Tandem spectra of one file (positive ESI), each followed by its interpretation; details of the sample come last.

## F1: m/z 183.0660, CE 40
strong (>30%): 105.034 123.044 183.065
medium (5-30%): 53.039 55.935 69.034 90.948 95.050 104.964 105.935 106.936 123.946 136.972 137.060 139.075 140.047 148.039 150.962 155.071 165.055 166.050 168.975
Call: Ion formula C9H11O4+; adduct and structure open. Confidence 0.92. Retention time: 4.1 min.
Annotated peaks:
- 183.065 = precursor
- 165.055 = C9H9O3+ (H2O lost)
- 155.071 = C8H11O3+ (CO lost)
- 139.075 = C8H11O2+ (CO2 lost)
- 137.060 = C8H9O2+ (CH2O2 lost)
- 123.044 = C7H7O2+ (C2H4O2 lost)
- 105.034 = C7H5O+ (C2H6O3 lost)
- 95.050 = C6H7O+ (C3H4O3 lost)
- 69.034 = C4H5O+
- 53.039 = C4H5+

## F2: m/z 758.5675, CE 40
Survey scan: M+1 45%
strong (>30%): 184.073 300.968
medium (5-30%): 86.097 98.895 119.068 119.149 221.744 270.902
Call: [M+H]+ of PC 34:2, C42H80NO8P (rule-based lipid annotation). Only the total of carbons and double bonds is known. Retention time: 4.1 min.
Annotated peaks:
- 184.073 = C5H15NO4P+
- 86.097 = C5H12N+

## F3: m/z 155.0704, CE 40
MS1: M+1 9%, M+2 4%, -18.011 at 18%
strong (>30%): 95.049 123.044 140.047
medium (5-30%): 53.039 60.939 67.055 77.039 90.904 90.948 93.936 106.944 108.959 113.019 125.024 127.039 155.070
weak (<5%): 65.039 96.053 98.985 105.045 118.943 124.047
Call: Ion formula C8H11O3+; adduct and structure open. May be an in-source fragment. Confidence 1.00. Retention time: 4.0 min.
Annotated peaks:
- 155.070 = precursor
- 140.047 = C7H8O3+•
- 127.039 = C6H7O3+ (C2H4 lost)
- 125.024 = C6H5O3+ (C2H6 lost)
- 123.044 = C7H7O2+ (CH4O lost)
- 95.049 = C6H7O+ (C2H4O2 lost)
- 77.039 = C6H5+ (C2H6O3 lost)
- 67.055 = C5H7+ (C3H4O3 lost)
- 65.039 = C5H5+ (C3H6O3 lost)
- 53.039 = C4H5+

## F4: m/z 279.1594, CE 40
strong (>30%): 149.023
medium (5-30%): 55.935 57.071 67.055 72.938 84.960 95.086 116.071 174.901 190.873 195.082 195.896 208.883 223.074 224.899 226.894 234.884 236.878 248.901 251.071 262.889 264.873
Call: Ion formula C16H23O4+; adduct and structure open. Likely class: Benzene and substituted derivatives. Confidence 0.99. Retention time: 4.1 min.
Annotated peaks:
- 195.082 = C14H11O+ (C2H12O3 lost)
- 149.023 = C8H5O3+
- 95.086 = C7H11+
- 67.055 = C5H7+
- 57.071 = C4H9+
Ranked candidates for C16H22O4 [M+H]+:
- Dibutyl phthalate, CCCCOC(=O)c1ccccc1C(=O)OCCCC (0.26)
- Diisobutyl phthalate, CC(C)COC(=O)c1ccccc1C(=O)OCC(C)C (0.06)
- Octyl hydrogen phthalate, CCCCCCCCOC(=O)c1ccccc1C(=O)O (0.05)
- 2-Methyl butyl propyl phthalate, CCCOC(=O)c1ccccc1C(=O)OCC(C)CC (0.04)
- not listed (0.59)

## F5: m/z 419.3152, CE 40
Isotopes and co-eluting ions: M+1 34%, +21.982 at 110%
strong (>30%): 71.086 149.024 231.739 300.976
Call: Ion formula C26H43O4+; adduct and structure open. Likely class: Benzene and substituted derivatives. Confidence 0.92. Retention time: 4.1 min.
Annotated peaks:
- 149.024 = C8H5O3+
- 71.086 = C5H11+
Ranked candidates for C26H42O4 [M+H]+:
- Diisononyl phthalate, CC(C)CCCCCCOC(=O)c1ccccc1C(=O)OCCCCCCC(C)C (0.30)
- CC(C)CCCCCCCCCCCOC(=O)c1ccccc1C(=O)OCC(C)C (0.06)
- Octyl decyl phthalate, CCCCCCCCCCOC(=O)c1ccccc1C(=O)OCCCCCCCC (0.06)
- Dinonyl phthalate, CCCCCCCCCOC(=O)c1ccccc1C(=O)OCCCCCCCCC (0.04)
- bis(4,5-dimethylheptyl) benzene-1,2-dicarboxylate, CCC(C)C(C)CCCOC(=O)c1ccccc1C(=O)OCCCC(C)C(C)CC (0.04)
- not listed (0.50)

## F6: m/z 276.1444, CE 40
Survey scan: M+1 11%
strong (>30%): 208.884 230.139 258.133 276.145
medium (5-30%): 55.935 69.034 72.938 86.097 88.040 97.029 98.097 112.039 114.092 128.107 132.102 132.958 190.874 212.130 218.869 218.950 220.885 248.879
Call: Ion formula C12H22NO6+; adduct and structure open. Likely class: Carboxylic acids and derivatives. Confidence 0.97. Retention time: 4.1 min.
Annotated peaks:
- 276.145 = precursor
- 258.133 = C12H20NO5+ (H2O lost)
- 230.139 = C11H20NO4+ (CH2O2 lost)
- 132.102 = C6H14NO2+
- 128.107 = C7H14NO+
- 114.092 = C6H12NO+
- 112.039 = C5H6NO2+
- 98.097 = C6H12N+
- 97.029 = C5H5O2+
- 88.040 = C3H6NO2+
- 86.097 = C5H12N+
- 69.034 = C4H5O+

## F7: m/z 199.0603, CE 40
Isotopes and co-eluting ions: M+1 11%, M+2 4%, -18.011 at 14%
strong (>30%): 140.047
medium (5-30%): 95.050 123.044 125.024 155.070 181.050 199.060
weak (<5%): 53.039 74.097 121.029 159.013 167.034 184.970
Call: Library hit: Syringic acid; C9H10O5; [M+H]+; COc1cc(C(=O)O)cc(OC)c1O. (Benzene and substituted derivatives). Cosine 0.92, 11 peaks. Retention time: 4.0 min.
Annotated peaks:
- 199.060 = precursor
- 181.050 = C9H9O4+ (H2O lost)
- 167.034 = C8H7O4+ (CH4O lost)
- 155.070 = C8H11O3+ (CO2 lost)
- 140.047 = C7H8O3+•
- 125.024 = C6H5O3+ (C3H6O2 lost)
- 123.044 = C7H7O2+ (C2H4O3 lost)
- 121.029 = C7H5O2+ (C2H6O3 lost)
- 95.050 = C6H7O+

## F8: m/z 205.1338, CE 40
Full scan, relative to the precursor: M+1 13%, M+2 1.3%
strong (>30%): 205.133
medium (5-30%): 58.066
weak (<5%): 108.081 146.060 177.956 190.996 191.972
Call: C12H17N2O+; most likely C12H16N2O as [M+H]+. No structure assigned. Confidence 0.93. Retention time: 4.0 min.
Annotated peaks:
- 205.133 = precursor
- 146.060 = C9H8NO+ (C3H9N lost)
- 58.066 = C3H8N+
Ranked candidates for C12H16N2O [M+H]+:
- N-Methylcytisine, CN1CC2CC(C1)c1cccc(=O)n1C2 (0.49)
- not listed (0.51)

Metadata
Organism: Triticum aestivum
Instrument: Thermo Q Exactive HF-X Orbitrap
Extract: 80% methanol
Strain: Zhengmai 7698
Material: grain
Method: positive polarity, C18
Sample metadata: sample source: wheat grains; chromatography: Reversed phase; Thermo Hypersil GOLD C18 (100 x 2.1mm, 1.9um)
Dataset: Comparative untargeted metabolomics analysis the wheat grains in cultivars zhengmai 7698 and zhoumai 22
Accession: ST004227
